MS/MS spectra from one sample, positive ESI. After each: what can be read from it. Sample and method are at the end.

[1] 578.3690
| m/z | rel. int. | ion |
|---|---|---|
| 501.3207 | 229 | C30H45O6+ (loss of C2H7NO2) |
| 483.3104 | 503 | C30H43O5+ (loss of C2H9NO3) |
| 465.2997 | 231 | C30H41O4+ |
| 241.1585 | 68 |  |
| 189.1272 | 124 | C13H17O+ |
| 185.1171 | 70 | C10H17O3+ |
| 167.1066 | 192 | C10H15O2+ |
| 163.1118 | 81 | C11H15O+ |
| 149.0961 | 107 | C10H13O+ |
| 141.0908 | 79 | C8H13O2+ |
| 123.0803 | 110 | C8H11O+ |
| 121.1011 | 67 |  |
| 113.0960 | 999 | C7H13O+ |
| 95.0855 | 248 | C7H11+ |
Identity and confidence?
[M+NH4]+ of C32H48O8. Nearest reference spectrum Dihydrocucurbitacin b, CC(=O)OC(C)(C)CCC(=O)C(C)(O)C1C(O)CC2(C)C3CC=C4C(CC(O)C(=O)C4(C)C)C3(C)C(=O)CC12C; the fit is partial, so an isomer is as likely. Class: Lipids and lipid-like molecules / Steroids and steroid derivatives. Elutes at 270 s.

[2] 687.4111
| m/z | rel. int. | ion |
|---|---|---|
| 439.3566 | 287 | C30H47O2+ |
| 421.3463 | 999 | C30H45O+ |
| 403.3355 | 625 | C30H43+ |
| 203.1794 | 192 | C15H23+ |
| 187.1482 | 226 | C14H19+ |
| 175.1483 | 326 | C13H19+ |
| 173.1329 | 243 | C13H17+ |
| 149.1325 | 195 | C11H17+ |
| 135.1169 | 215 | C10H15+ |
| 121.1010 | 215 |  |
| 109.1012 | 516 | C8H13+ |
| 107.0853 | 203 | C8H11+ |
| 95.0856 | 309 | C7H11+ |
| 83.0494 | 230 | C5H7O+ |
Best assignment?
Composition C39H59O10+; not identified further. Elutes at 249 s.

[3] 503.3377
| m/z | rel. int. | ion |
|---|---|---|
| 485.3271 | 467 | C30H45O5+ (loss of H2O) |
| 467.3158 | 607 | C30H43O4+ (loss of 2 H2O) |
| 439.3200 | 533 | C29H43O3+ (loss of CH2O2 + H2O) |
| 277.1794 | 999 | C17H25O3+ |
| 259.1691 | 616 | C17H23O2+ |
| 241.1588 | 314 | C17H21O+ |
| 189.1269 | 57 | C13H17O+ |
| 149.0962 | 65 | C10H13O+ |
| 139.0752 | 106 | C8H11O2+ |
| 121.0647 | 436 | C8H9O+ |
| 119.0853 | 64 | C9H11+ |
| 113.0960 | 203 | C7H13O+ |
| 95.0856 | 224 | C7H11+ |
| 93.0698 | 61 | C7H9+ |
Annotation?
Composition C30H47O6+; not identified further. Elutes at 257 s.

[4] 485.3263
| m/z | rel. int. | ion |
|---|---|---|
| 467.3159 | 500 | C30H43O4+ (loss of H2O) |
| 367.2271 | 300 | C24H31O3+ |
| 343.2269 | 339 | C22H31O3+ |
| 325.2159 | 934 | C22H29O2+ |
| 307.2048 | 263 | C22H27O+ |
| 283.2051 | 281 | C20H27O+ |
| 189.1273 | 963 | C13H17O+ |
| 171.1167 | 311 | C13H15+ |
| 149.0961 | 465 | C10H13O+ |
| 147.1168 | 702 | C11H15+ |
| 145.1013 | 280 | C11H13+ |
| 109.1011 | 999 | C8H13+ |
| 107.0855 | 416 | C8H11+ |
| 105.0698 | 294 | C8H9+ |
Which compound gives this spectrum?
Composition C30H45O5+; not identified further. Likely class: Steroids and steroid derivatives. Elutes at 250 s.

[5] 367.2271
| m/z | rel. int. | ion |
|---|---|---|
| 367.2263 | 999 | precursor |
| 349.2156 | 246 | C24H29O2+ (loss of H2O) |
| 325.2151 | 480 | C22H29O2+ (loss of C2H2O) |
| 307.2050 | 377 | C22H27O+ (loss of C2H4O2) |
| 291.1735 | 109 | C21H23O+ (loss of C3H8O2) |
| 289.1925 | 97 |  |
| 267.1749 | 94 | C19H23O+ |
| 263.1802 | 82 | C20H23+ |
| 251.1434 | 74 | C18H19O+ |
| 249.1633 | 231 | C19H21+ |
| 223.1490 | 89 | C17H19+ |
| 189.1278 | 78 | C13H17O+ |
| 171.1169 | 102 | C13H15+ |
| 135.0807 | 93 | C9H11O+ |
Best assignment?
Tentative composition C24H31O3+. Possibly formed in the source. Elutes at 251 s.

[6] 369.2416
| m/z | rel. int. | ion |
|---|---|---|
| 369.2428 | 999 | precursor |
| 351.2330 | 403 | C24H31O2+ (loss of H2O) |
| 327.2315 | 569 | C22H31O2+ (loss of C2H2O) |
| 309.2208 | 586 | C22H29O+ (loss of C2H4O2) |
| 203.1436 | 446 | C14H19O+ |
| 189.1273 | 380 | C13H17O+ |
| 171.1164 | 319 | C13H15+ |
| 159.1171 | 355 | C12H15+ |
| 149.0961 | 511 | C10H13O+ |
| 145.1010 | 360 | C11H13+ |
| 135.0805 | 728 | C9H11O+ |
| 121.1013 | 428 |  |
| 119.0853 | 321 | C9H11+ |
| 107.0855 | 394 | C8H11+ |
What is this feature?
Tentative composition C24H33O3+. Elutes at 265 s.

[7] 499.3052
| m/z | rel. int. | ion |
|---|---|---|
| 481.2947 | 692 | C30H41O5+ (loss of H2O) |
| 463.2840 | 413 | C30H39O4+ (loss of 2 H2O) |
| 189.1273 | 564 | C13H17O+ |
| 175.1117 | 385 | C12H15O+ |
| 171.1167 | 370 | C13H15+ |
| 161.0961 | 675 | C11H13O+ |
| 159.1169 | 368 | C12H15+ |
| 147.1167 | 390 | C11H15+ |
| 145.1011 | 363 | C11H13+ |
| 133.1011 | 350 | C10H13+ |
| 123.0804 | 325 | C8H11O+ |
| 111.0804 | 774 | C7H11O+ |
| 97.0648 | 954 | C6H9O+ |
| 95.0491 | 999 | C6H7O+ |
Identity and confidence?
Composition C30H43O6+; not identified further. Likely class: Steroids and steroid derivatives. Elutes at 266 s.

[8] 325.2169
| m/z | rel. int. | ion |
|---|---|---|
| 325.2159 | 999 | precursor |
| 307.2044 | 117 | C22H27O+ (loss of H2O) |
| 283.2048 | 317 | C20H27O+ (loss of C2H2O) |
| 265.1949 | 63 | C20H25+ (loss of C2H4O2) |
| 249.1634 | 72 | C19H21+ (loss of C3H8O2) |
| 225.1638 | 155 | C17H21+ |
| 223.1480 | 77 | C17H19+ |
| 173.1323 | 81 | C13H17+ |
| 171.1165 | 64 | C13H15+ |
| 159.1166 | 90 | C12H15+ |
| 145.1012 | 126 | C11H13+ |
| 137.0961 | 89 | C9H13O+ |
| 123.0803 | 109 | C8H11O+ |
| 107.0856 | 66 | C8H11+ |
Identity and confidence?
Composition C22H29O2+; not identified further. Likely class: Steroids and steroid derivatives. Possibly formed in the source. Possibly an in-source product of scan 4. Elutes at 250 s.

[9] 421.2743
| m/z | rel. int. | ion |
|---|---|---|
| 421.2739 | 999 | precursor |
| 403.2604 | 95 |  |
| 249.1638 | 85 | C19H21+ |
| 223.1472 | 95 | C17H19+ |
| 199.1484 | 82 | C15H19+ |
| 197.1330 | 108 | C15H17+ |
| 173.1324 | 86 | C13H17+ |
| 171.1169 | 87 | C13H15+ |
| 159.1168 | 110 | C12H15+ |
| 157.1011 | 107 | C12H13+ |
| 147.1170 | 122 | C11H15+ |
| 145.1013 | 142 | C11H13+ |
| 105.0700 | 73 | C8H9+ |
| 95.0492 | 123 | C6H7O+ |
What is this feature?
Composition C28H37O3+; not identified further. Elutes at 267 s.

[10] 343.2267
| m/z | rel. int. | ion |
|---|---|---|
| 343.2275 | 359 | precursor |
| 325.2153 | 618 | C22H29O2+ (loss of H2O) |
| 307.2050 | 507 | C22H27O+ (loss of 2 H2O) |
| 283.2049 | 572 | C20H27O+ (loss of C2H4O2) |
| 265.1947 | 847 | C20H25+ (loss of C2H6O3) |
| 189.1273 | 464 | C13H17O+ |
| 175.1116 | 226 | C12H15O+ |
| 171.1169 | 232 | C13H15+ |
| 159.1169 | 235 | C12H15+ |
| 151.1117 | 999 | C10H15O+ |
| 145.1009 | 251 | C11H13+ |
| 109.1012 | 416 | C8H13+ |
| 95.0856 | 241 | C7H11+ |
| 93.0699 | 284 | C7H9+ |
What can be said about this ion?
Composition C22H31O3+; not identified further. Elutes at 265 s.

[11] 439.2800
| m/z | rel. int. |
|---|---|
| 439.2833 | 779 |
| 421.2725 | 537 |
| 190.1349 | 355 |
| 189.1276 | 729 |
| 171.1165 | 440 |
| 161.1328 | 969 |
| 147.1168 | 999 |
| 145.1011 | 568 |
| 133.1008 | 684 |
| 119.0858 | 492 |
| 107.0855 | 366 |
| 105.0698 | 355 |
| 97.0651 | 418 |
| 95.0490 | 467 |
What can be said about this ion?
Unassigned. Elutes at 268 s.

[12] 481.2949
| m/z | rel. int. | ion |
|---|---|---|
| 481.2948 | 999 | precursor |
| 463.2850 | 285 | C30H39O4+ (loss of H2O) |
| 421.2731 | 136 | C28H37O3+ (loss of C2H4O2) |
| 189.1273 | 293 | C13H17O+ |
| 171.1163 | 138 | C13H15+ |
| 159.1169 | 151 | C12H15+ |
| 147.1169 | 284 | C11H15+ |
| 145.1011 | 152 | C11H13+ |
| 133.1010 | 135 | C10H13+ |
| 123.0804 | 218 | C8H11O+ |
| 111.0806 | 157 | C7H11O+ |
| 105.0697 | 128 | C8H9+ |
| 97.0648 | 214 | C6H9O+ |
| 95.0491 | 583 | C6H7O+ |
What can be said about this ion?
Composition C30H41O5+; not identified further. Likely class: Steroids and steroid derivatives. Possibly formed in the source. Elutes at 269 s.

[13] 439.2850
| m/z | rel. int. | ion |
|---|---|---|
| 439.2849 | 676 | precursor |
| 421.2737 | 541 | C28H37O3+ (loss of H2O) |
| 265.1948 | 373 | C20H25+ |
| 249.1639 | 317 | C19H21+ |
| 190.1350 | 354 | C13H18O+• |
| 189.1274 | 591 | C13H17O+ |
| 171.1168 | 399 | C13H15+ |
| 161.1325 | 808 | C12H17+ |
| 147.1167 | 999 | C11H15+ |
| 145.1011 | 470 | C11H13+ |
| 133.1011 | 570 | C10H13+ |
| 119.0855 | 427 | C9H11+ |
| 111.0804 | 382 | C7H11O+ |
| 95.0491 | 513 | C6H7O+ |
What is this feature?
Composition C28H39O4+; not identified further. Likely class: Steroids and steroid derivatives. Elutes at 266 s.

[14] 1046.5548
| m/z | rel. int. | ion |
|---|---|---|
| 439.3570 | 999 | C30H47O2+ |
| 421.3465 | 658 | C30H45O+ |
| 249.0609 | 166 | C9H13O8+ |
| 231.0500 | 472 | C9H11O7+ |
| 189.1637 | 516 | C14H21+ |
| 175.1482 | 230 | C13H19+ |
| 145.0495 | 267 | C6H9O4+ |
| 127.0389 | 943 | C6H7O3+ |
| 109.1013 | 239 | C8H13+ |
| 109.0284 | 246 | C6H5O2+ |
| 105.0182 | 950 | C3H5O4+ |
| 97.0285 | 293 | C5H5O2+ |
| 87.0077 | 318 | C3H3O3+ |
| 85.0286 | 509 | C4H5O2+ |
Best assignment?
Likely formula C51H80O21 ([M+NH4]+, ion C51H84NO21+). Elutes at 251 s.

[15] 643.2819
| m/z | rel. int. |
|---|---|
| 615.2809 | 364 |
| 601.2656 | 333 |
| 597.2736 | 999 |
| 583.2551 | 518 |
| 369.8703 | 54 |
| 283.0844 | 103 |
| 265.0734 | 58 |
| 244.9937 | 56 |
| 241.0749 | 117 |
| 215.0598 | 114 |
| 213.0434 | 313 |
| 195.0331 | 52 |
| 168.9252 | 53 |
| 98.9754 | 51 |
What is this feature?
Not annotated. Elutes at 268 s.

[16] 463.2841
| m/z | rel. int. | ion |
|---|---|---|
| 463.2842 | 972 | precursor |
| 445.2736 | 269 | C30H37O3+ (loss of H2O) |
| 231.1016 | 571 | C14H15O3+ |
| 189.1275 | 195 | C13H17O+ |
| 187.1118 | 195 | C13H15O+ |
| 171.1170 | 262 | C13H15+ |
| 161.0961 | 999 | C11H13O+ |
| 159.1169 | 519 | C12H15+ |
| 157.1013 | 200 | C12H13+ |
| 145.1011 | 251 | C11H13+ |
| 133.1012 | 355 | C10H13+ |
| 119.0855 | 229 | C9H11+ |
| 105.0698 | 310 | C8H9+ |
| 95.0491 | 404 | C6H7O+ |
What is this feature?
Composition C30H39O4+; not identified further. Elutes at 266 s.

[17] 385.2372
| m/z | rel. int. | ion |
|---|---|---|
| 385.2375 | 497 | precursor |
| 367.2268 | 478 | C24H31O3+ (loss of H2O) |
| 349.2158 | 172 | C24H29O2+ (loss of 2 H2O) |
| 343.2267 | 600 | C22H31O3+ (loss of C2H2O) |
| 341.2111 | 387 | C22H29O3+ (loss of C2H4O) |
| 325.2160 | 999 | C22H29O2+ (loss of C2H4O2) |
| 307.2048 | 353 | C22H27O+ (loss of C2H6O3) |
| 291.1746 | 198 | C21H23O+ (loss of C3H10O3) |
| 283.2057 | 184 | C20H27O+ |
| 249.1638 | 216 | C19H21+ |
| 225.1632 | 224 | C17H21+ |
| 223.1482 | 256 | C17H19+ |
| 189.1273 | 272 | C13H17O+ |
| 147.1168 | 224 | C11H15+ |
Identity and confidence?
Composition C24H33O4+; not identified further. Likely class: Steroids and steroid derivatives. Possibly formed in the source. Elutes at 251 s.

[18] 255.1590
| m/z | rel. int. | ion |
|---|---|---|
| 255.1590 | 95 | precursor |
| 195.1378 | 999 | C12H19O2+ (loss of C2H4O2) |
| 191.1428 | 42 | C13H19O+ (loss of CH2O2 + H2O) |
| 167.1430 | 80 | C11H19O+ (loss of C3H4O3) |
| 151.1481 | 105 | C11H19+ |
| 149.1325 | 118 | C11H17+ |
| 139.0752 | 113 | C8H11O2+ |
| 137.0960 | 62 | C9H13O+ |
| 125.0961 | 42 | C8H13O+ |
| 109.1011 | 154 | C8H13+ |
What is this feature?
Composition C14H23O4+; not identified further. Elutes at 250 s.

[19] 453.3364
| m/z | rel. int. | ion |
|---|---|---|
| 453.3365 | 506 | precursor |
| 189.1633 | 286 | C14H21+ |
| 175.1482 | 284 | C13H19+ |
| 173.1321 | 255 | C13H17+ |
| 161.1325 | 728 | C12H17+ |
| 159.1166 | 236 | C12H15+ |
| 149.0962 | 213 | C10H13O+ |
| 135.1167 | 494 | C10H15+ |
| 133.1010 | 237 | C10H13+ |
| 121.1011 | 285 |  |
| 119.0854 | 467 | C9H11+ |
| 109.1012 | 999 | C8H13+ |
| 107.0856 | 380 | C8H11+ |
| 95.0855 | 204 | C7H11+ |
Identity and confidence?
Composition C30H45O3+; not identified further. Elutes at 254 s.

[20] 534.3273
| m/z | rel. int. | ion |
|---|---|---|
| 205.1953 | 189 | C15H25+ |
| 149.1326 | 539 | C11H17+ |
| 145.0495 | 259 | C6H9O4+ |
| 133.0495 | 232 | C5H9O4+ |
| 127.0389 | 227 | C6H7O3+ |
| 123.1167 | 215 | C9H15+ |
| 121.1013 | 999 |  |
| 109.1011 | 423 | C8H13+ |
| 107.0853 | 204 | C8H11+ |
| 97.0284 | 353 | C5H5O2+ |
| 95.0855 | 420 | C7H11+ |
| 93.0699 | 262 | C7H9+ |
| 85.0286 | 454 | C4H5O2+ |
| 81.0700 | 531 | C6H9+ |
What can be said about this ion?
Likely formula C26H44O10 ([M+NH4]+, ion C26H48NO10+). Likely class: Prenol lipids. Elutes at 253 s.
Chance of each structure for C26H44O10 [M+NH4]+: CC1CCC(C(C)(C)OC2OC(COC3OCC(O)C(O)C3O)C(O)C(O)C2O)CC2=C1CCC2C, p=8% | C=CC(C)(CCC=C(C)CCC=C(C)C)OC1OC(COC2OCC(O)C(O)C2O)C(O)C(O)C1O (in silico), p=4% | not listed, p=88%

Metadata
Species: Cucumis melo
Instrument: Q Exactive
Run details: material: root, start section; time: 5 days; treatment: Bacillus velezensis FZB42
Study: bacterized roots
